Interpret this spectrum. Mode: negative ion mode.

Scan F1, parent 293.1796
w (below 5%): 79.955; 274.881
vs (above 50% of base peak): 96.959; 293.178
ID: Ion C14H29O4S-, likely [M-H]- of C14H30O4S; structure open. Likely class: Organic sulfuric acids and derivatives. (p = 0.97).
Structure candidates for C14H30O4S [M-H]-, most likely first: 35% sodium-tetradecyl-sulfate, CCCCC(CC)CCC(CC(C)C)OS(=O)(=O)O; 10% Myristyl sulfate, CCCCCCCCCCCCCCOS(=O)(=O)O; 6% tetradecan-3-yl hydrogen sulfate, CCCCCCCCCCCC(CC)OS(=O)(=O)O; 5% 12-methyltridecyl hydrogen sulfate, CC(C)CCCCCCCCCCCOS(=O)(=O)O; 5% 7-methyltridecyl hydrogen sulfate, CCCCCCC(C)CCCCCCOS(=O)(=O)O; 39% other
